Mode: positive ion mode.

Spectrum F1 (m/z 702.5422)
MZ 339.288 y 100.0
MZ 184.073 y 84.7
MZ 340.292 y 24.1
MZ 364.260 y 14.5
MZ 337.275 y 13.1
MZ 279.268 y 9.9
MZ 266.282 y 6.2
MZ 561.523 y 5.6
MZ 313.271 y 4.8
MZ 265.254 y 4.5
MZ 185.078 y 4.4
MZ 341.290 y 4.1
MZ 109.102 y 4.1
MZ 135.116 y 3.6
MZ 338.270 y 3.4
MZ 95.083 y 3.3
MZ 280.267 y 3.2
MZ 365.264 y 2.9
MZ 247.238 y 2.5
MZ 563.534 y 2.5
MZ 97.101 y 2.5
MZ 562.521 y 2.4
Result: Composition C39H77NO7P+; not identified further. Likely class: Glycerophospholipids. Observed at 500 s.
Peaks: 109.102: C8H13+; 265.254: C18H33O+; 266.282: C18H36N+; 279.268: C19H35O+; 313.271: C19H37O3+; 337.275: C21H37O3+; 339.288: C21H39O3+; 561.523: C37H69O3+

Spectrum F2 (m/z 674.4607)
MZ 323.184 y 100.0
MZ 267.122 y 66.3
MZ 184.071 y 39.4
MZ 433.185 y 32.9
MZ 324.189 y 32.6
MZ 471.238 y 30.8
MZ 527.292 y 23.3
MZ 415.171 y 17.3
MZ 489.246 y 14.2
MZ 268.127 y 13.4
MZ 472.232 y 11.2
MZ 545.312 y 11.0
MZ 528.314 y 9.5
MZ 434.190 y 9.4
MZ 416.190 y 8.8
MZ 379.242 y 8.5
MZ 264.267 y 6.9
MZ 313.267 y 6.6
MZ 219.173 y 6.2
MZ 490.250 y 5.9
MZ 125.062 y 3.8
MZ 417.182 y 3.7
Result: Unassigned. Observed at 512 s.

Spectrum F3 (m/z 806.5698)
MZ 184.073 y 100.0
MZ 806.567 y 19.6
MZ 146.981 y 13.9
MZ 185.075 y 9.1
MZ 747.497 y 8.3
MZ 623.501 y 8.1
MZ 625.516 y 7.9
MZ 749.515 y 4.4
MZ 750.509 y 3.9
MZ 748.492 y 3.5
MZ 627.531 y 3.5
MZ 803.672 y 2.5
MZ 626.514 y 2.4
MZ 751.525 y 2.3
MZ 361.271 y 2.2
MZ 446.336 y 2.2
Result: C46H81NO8P+; most likely C46H80NO8P as [M+H]+. No structure assigned. Likely class: Glycerophospholipids. Observed at 518 s.
Peaks: 747.497: C43H72O8P+; 749.515: C43H74O8P+; 806.567: C46H81NO8P+ (precursor)

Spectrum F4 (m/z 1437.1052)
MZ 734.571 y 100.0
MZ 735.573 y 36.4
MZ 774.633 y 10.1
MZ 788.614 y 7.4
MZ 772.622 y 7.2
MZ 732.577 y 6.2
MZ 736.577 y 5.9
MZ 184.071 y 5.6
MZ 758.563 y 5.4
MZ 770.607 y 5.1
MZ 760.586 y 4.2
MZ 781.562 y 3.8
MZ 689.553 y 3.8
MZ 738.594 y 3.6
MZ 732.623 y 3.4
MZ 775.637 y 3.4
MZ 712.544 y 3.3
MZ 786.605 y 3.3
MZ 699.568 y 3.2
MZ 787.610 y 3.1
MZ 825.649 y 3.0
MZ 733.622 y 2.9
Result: Not annotated. Observed at 531 s.

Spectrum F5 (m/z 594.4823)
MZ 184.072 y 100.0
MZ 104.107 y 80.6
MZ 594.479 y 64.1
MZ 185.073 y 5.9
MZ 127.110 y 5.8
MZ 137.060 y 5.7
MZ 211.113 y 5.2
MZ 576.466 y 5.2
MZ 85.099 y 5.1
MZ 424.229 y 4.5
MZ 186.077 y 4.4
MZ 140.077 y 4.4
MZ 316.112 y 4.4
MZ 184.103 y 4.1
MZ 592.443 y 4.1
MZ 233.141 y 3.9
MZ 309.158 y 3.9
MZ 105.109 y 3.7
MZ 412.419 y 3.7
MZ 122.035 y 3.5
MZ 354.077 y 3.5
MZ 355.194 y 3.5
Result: C32H69NO6P+; most likely C32H68NO6P as [M+H]+. No structure assigned. Likely class: Glycerophospholipids. Observed at 534 s.
Peaks: 104.107: C5H14NO+; 127.110: C8H15O+; 137.060: C8H9O2+; 594.479: C32H69NO6P+ (precursor)

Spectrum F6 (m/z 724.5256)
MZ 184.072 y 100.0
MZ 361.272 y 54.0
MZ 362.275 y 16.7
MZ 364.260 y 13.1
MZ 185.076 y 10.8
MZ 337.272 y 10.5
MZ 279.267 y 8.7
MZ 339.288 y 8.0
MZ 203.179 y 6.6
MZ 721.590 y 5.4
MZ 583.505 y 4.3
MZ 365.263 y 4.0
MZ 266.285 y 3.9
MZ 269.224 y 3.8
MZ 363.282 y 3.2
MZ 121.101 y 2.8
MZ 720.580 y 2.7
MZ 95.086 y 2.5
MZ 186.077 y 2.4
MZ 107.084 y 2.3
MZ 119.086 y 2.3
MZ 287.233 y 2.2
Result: Composition C41H75NO7P+; not identified further. Likely class: Glycerophospholipids. Observed at 553 s.
Peaks: 203.179: C15H23+; 279.267: C19H35O+; 337.272: C21H37O3+; 339.288: C21H39O3+; 361.272: C23H37O3+; 583.505: C39H67O3+

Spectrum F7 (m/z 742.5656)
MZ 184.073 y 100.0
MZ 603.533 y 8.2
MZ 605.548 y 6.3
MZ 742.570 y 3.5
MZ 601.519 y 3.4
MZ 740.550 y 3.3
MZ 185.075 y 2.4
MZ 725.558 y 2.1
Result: C42H81NO7P+; most likely C42H80NO7P as [M+H]+. No structure assigned. Likely class: Glycerophospholipids. Observed at 566 s.
Peaks: 603.533: C39H71O4+; 605.548: C39H73O4+; 742.570: C42H81NO7P+ (precursor)

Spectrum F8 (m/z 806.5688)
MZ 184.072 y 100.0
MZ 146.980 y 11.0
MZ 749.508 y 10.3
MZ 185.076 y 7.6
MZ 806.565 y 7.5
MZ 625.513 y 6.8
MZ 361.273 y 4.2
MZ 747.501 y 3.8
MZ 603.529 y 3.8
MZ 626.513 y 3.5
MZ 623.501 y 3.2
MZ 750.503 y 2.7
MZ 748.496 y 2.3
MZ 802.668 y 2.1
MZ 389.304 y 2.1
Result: C46H81NO8P+; most likely C46H80NO8P as [M+H]+. No structure assigned. Likely class: Glycerophospholipids. Observed at 581 s.
Peaks: 361.273: C23H37O3+; 749.508: C43H74O8P+; 806.565: C46H81NO8P+ (precursor)

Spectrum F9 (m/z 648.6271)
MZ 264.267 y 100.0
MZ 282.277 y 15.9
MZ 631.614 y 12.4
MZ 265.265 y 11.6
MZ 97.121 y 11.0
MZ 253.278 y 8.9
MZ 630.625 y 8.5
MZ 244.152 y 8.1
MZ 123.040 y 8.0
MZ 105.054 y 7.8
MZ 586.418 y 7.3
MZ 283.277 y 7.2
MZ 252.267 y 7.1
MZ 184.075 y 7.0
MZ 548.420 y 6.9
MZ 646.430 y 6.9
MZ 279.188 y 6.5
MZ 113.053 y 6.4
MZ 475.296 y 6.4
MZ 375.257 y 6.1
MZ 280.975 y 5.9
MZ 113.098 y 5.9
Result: Level 3: Cer 18:1;O2/24:1 | C42H81NO3 | [M+H]+. Double-bond positions are not determined. Observed at 584 s.
Peaks: 105.054: C4H9O3+; 252.267: C17H34N+; 264.267: C18H34N+; 282.277: C18H36NO+

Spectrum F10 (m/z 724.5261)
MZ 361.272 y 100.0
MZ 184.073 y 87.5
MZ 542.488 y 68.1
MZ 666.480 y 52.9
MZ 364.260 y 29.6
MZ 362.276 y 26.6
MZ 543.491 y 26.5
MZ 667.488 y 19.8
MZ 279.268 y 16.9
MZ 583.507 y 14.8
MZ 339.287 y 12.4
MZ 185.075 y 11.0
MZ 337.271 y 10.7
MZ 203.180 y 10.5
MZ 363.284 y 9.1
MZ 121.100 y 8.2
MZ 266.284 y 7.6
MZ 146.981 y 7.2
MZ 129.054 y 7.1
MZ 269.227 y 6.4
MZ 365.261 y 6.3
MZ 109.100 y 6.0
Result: Composition C41H75NO7P+; not identified further. Likely class: Glycerophospholipids. Observed at 585 s.
Peaks: 109.100: C8H13+; 121.100: C9H13+; 129.054: C6H9O3+; 203.180: C15H23+; 266.284: C18H36N+; 269.227: C20H29+; 279.268: C19H35O+; 337.271: C21H37O3+; 339.287: C21H39O3+; 361.272: C23H37O3+; 583.507: C39H67O3+; 666.480: C38H69NO6P+

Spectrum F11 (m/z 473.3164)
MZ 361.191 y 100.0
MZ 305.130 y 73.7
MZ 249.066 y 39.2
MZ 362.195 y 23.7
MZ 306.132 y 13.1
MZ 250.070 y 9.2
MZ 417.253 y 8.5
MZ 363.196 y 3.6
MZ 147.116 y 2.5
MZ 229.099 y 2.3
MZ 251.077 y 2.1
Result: C29H46O3P+; most likely C29H45O3P as [M+H]+. No structure assigned. Likely class: Benzene and substituted derivatives. Observed at 588 s.
Structure candidates for C29H45O3P [M+H]+, most likely first: 25% CC(C)(C)c1ccc(OP(C)(=O)Oc2ccc(C(C)(C)C)cc2C(C)(C)C)c(C(C)(C)C)c1; 14% bis(2,4-ditert-butylphenyl) methyl phosphite, COP(Oc1ccc(C(C)(C)C)cc1C(C)(C)C)Oc1ccc(C(C)(C)C)cc1C(C)(C)C; 11% Cc1cc(C(C)(C)C)c(OP(O)Oc2ccc(C(C)(C)C)cc2C(C)(C)C)c(C(C)(C)C)c1; 50% other
Peaks: 249.066: C13H14O3P+; 305.130: C17H22O3P+; 361.191: C21H30O3P+; 417.253: C25H38O3P+

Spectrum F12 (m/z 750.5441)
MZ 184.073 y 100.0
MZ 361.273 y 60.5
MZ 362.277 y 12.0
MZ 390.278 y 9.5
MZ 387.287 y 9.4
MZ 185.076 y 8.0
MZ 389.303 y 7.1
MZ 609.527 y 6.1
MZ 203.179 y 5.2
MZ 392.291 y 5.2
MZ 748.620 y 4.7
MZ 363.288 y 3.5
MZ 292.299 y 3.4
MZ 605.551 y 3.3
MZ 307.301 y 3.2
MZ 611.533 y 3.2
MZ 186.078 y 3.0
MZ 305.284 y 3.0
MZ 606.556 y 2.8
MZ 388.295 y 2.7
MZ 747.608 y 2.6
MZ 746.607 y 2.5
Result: Composition C43H77NO7P+; not identified further. Likely class: Glycerophospholipids. Observed at 591 s.
Peaks: 203.179: C15H23+; 361.273: C23H37O3+; 387.287: C25H39O3+; 389.303: C25H41O3+; 609.527: C41H69O3+

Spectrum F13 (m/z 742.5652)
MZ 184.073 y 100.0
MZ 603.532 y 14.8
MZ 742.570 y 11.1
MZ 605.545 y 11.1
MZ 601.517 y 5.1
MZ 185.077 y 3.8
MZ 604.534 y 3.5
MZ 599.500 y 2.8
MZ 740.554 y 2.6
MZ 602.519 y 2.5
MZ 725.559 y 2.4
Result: C42H81NO7P+; most likely C42H80NO7P as [M+H]+. No structure assigned. Likely class: Glycerophospholipids. Observed at 598 s.
Peaks: 601.517: C39H69O4+; 603.532: C39H71O4+; 742.570: C42H81NO7P+ (precursor)

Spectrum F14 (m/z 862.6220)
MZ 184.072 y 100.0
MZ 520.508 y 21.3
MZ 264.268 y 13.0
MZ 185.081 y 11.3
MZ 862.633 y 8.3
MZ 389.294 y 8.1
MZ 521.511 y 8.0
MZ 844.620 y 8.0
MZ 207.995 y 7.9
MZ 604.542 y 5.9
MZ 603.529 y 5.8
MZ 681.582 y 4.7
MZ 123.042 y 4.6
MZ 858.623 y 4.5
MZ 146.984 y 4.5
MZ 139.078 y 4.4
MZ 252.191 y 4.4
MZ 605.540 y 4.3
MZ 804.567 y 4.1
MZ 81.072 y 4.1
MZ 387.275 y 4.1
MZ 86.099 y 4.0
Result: Unknown. Observed at 600 s.

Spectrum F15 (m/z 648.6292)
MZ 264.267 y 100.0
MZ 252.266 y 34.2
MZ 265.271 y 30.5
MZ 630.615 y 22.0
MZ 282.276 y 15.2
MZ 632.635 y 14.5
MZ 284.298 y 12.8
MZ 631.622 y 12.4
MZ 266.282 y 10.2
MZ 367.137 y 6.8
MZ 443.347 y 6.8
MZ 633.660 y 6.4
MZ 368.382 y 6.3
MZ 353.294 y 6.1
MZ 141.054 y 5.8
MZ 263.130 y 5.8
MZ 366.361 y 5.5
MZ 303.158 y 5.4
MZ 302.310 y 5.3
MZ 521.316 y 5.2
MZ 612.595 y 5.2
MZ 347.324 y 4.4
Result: Fragments are those of a ceramide. Mass fits Cer 18:1;O2/24:1, C42H81NO3, as [M+H]+. Double-bond positions are not determined. Observed at 612 s.
Peaks: 141.054: C7H9O3+; 252.266: C17H34N+; 264.267: C18H34N+; 266.282: C18H36N+; 282.276: C18H36NO+; 630.615: C42H80NO2+

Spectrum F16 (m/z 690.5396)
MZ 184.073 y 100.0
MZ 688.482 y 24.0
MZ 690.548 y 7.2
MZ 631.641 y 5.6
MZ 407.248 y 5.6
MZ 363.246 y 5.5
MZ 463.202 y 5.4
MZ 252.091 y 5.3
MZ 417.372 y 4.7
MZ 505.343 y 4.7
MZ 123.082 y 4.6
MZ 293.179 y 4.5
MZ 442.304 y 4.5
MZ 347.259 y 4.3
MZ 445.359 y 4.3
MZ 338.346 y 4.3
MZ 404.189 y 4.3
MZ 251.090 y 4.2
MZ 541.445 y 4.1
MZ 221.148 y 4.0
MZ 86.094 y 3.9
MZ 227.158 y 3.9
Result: [M+H]+ of PC O-30:1, C38H76NO7P (rule-based lipid annotation). Sum composition; the individual chains are not resolved. Observed at 617 s.
Peaks: 347.259: C22H35O3+; 690.548: C38H77NO7P+ (precursor)

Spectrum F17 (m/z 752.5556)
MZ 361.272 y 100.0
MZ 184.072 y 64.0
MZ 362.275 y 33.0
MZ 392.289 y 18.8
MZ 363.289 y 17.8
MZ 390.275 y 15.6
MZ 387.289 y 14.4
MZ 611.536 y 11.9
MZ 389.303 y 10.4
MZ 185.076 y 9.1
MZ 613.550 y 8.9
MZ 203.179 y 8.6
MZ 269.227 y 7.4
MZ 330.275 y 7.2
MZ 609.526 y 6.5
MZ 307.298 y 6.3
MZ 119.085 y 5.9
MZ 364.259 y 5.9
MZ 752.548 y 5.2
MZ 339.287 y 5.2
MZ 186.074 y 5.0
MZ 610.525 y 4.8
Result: Composition C41H80NNaO7P+; not identified further. Likely class: Glycerophospholipids. Another ion of the same compound would help confirm this. Observed at 619 s.
Peaks: 119.085: C9H11+; 203.179: C15H23+; 269.227: C20H29+; 610.525: C35H74NNaO3P+; 611.536: C39H72NaO3+; 613.550: C39H74NaO3+; 752.548: C41H80NNaO7P+ (precursor)

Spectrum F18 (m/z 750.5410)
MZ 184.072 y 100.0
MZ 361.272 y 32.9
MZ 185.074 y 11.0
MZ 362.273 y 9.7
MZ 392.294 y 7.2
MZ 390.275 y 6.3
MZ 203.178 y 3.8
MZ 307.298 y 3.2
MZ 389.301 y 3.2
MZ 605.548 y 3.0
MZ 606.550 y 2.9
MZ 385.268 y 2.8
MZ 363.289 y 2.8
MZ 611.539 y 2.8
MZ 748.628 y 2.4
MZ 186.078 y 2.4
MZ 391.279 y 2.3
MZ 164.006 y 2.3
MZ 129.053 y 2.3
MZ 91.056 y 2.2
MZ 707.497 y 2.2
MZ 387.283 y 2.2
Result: Composition C43H77NO7P+; not identified further. Likely class: Glycerophospholipids. Observed at 631 s.
Peaks: 361.272: C23H37O3+

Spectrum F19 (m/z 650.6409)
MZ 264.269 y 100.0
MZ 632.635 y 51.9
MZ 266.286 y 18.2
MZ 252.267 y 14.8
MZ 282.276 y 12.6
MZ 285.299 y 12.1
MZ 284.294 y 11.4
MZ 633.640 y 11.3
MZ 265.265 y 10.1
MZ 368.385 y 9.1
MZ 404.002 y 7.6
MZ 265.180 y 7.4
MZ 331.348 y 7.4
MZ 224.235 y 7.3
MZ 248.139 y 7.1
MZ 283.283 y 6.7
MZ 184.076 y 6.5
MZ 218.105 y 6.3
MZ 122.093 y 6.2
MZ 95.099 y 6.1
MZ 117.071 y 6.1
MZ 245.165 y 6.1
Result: ceramide; Cer 18:1;O2/24:0; C42H83NO3; [M+H]+. Double-bond positions are not determined. Observed at 635 s.
Peaks: 117.071: C9H9+; 224.235: C15H30N+; 252.267: C17H34N+; 264.269: C18H34N+; 266.286: C18H36N+; 284.294: C18H38NO+; 368.385: C24H50NO+; 632.635: C42H82NO2+

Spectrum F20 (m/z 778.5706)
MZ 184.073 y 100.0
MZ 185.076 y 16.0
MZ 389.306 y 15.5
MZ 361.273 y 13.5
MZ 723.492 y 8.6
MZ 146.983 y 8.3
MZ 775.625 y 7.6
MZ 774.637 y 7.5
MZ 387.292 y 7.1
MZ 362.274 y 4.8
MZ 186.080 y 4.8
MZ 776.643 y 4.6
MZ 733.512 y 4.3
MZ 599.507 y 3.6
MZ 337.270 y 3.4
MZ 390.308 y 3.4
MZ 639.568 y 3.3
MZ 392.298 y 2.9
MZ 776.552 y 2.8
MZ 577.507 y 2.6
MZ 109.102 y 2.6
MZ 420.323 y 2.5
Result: C45H81NO7P+; most likely C45H80NO7P as [M+H]+. No structure assigned. Likely class: Glycerophospholipids. Observed at 646 s.
Peaks: 146.983: C4H4O4P+; 361.273: C23H37O3+; 389.306: C25H41O3+; 733.512: C43H74O7P+

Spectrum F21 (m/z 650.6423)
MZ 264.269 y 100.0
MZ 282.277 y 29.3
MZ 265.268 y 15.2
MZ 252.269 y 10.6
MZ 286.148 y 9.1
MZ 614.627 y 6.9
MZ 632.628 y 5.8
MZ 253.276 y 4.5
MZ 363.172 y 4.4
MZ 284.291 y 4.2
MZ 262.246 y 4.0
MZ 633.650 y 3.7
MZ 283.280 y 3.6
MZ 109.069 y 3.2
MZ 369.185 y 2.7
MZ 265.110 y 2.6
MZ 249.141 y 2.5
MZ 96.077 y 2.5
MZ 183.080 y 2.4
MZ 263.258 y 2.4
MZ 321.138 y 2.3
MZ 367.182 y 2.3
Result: [M+H]+ of Cer 18:1;O2/24:0, C42H83NO3 (rule-based lipid annotation). Observed at 666 s.
Peaks: 252.269: C17H34N+; 264.269: C18H34N+; 282.277: C18H36NO+; 614.627: C42H80NO+; 632.628: C42H82NO2+

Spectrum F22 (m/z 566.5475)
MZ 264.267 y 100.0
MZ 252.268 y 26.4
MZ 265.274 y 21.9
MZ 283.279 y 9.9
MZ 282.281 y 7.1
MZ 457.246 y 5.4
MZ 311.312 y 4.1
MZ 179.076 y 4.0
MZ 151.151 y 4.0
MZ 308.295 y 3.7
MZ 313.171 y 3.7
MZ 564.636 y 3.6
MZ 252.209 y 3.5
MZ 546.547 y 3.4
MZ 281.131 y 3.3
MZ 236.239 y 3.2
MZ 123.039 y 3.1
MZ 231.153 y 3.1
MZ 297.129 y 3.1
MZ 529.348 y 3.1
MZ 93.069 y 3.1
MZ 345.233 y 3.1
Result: Cer 18:1;O2/18:0, C36H71NO3, [M+H]+; ceramide by its class-specific fragments. Double-bond positions are not determined. Observed at 675 s.
Peaks: 252.268: C17H34N+; 264.267: C18H34N+; 282.281: C18H36NO+

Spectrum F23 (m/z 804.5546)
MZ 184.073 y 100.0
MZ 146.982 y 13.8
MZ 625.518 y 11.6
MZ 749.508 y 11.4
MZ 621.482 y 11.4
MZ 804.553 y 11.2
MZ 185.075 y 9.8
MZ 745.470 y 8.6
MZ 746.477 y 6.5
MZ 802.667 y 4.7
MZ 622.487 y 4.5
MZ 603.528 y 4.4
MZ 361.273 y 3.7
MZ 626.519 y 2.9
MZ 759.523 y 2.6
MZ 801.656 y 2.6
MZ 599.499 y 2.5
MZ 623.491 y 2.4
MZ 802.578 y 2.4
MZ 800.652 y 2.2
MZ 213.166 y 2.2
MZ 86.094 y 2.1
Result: Lipid PC 38:7 (C46H78NO8P, [M+H]+); chains and positions are not fixed. Observed at 678 s.
Peaks: 746.477: C42H69NO8P+; 749.508: C43H74O8P+; 804.553: C46H79NO8P+ (precursor)

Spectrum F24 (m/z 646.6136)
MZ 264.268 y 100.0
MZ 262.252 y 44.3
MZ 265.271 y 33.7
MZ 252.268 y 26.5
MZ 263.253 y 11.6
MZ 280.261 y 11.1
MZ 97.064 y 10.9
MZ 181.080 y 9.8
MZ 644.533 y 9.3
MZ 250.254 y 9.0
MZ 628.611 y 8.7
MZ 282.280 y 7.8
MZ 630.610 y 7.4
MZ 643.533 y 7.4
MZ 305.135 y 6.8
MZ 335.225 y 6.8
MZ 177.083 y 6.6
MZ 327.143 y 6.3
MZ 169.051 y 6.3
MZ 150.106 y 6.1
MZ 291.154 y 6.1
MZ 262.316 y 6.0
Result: ceramide; Cer 42:3;O2; C42H79NO3; [M+H]+. Observed at 692 s.
Peaks: 97.064: C6H9O+; 250.254: C17H32N+; 252.268: C17H34N+; 262.252: C18H32N+; 264.268: C18H34N+; 280.261: C18H34NO+; 282.280: C18H36NO+

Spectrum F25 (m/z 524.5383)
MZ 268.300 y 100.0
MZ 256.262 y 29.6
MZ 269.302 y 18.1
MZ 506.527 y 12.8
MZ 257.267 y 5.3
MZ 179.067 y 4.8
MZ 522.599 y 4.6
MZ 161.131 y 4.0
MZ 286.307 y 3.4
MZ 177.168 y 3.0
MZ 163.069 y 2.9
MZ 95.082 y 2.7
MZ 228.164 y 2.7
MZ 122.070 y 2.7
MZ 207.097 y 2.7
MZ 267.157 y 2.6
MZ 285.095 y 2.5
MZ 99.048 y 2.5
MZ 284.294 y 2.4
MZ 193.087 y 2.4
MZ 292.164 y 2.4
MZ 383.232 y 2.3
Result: C34H70NO2+; most likely C34H69NO2 as [M+H]+. No structure assigned. Observed at 703 s.
Structure candidates for C34H69NO2 [M+H]+, most likely first: 11% N-[(2S,3R)-3-hydroxyoctadecan-2-yl]hexadecanamide, CCCCCCCCCCCCCCCC(=O)NC(C)C(O)CCCCCCCCCCCCCCC; 89% other
Peaks: 256.262: C16H34NO+; 268.300: C18H38N+; 506.527: C34H68NO+

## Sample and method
Species: Homo sapiens
Instrument: maXis
Study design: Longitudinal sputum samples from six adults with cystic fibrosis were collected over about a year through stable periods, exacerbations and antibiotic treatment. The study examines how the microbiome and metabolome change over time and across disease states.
Material: sputum
Clinical group: cystic fibrosis
Method: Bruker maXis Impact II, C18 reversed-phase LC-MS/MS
Extract: ethyl acetate and methanol
Title: Longitudinal CF Sputum Samples
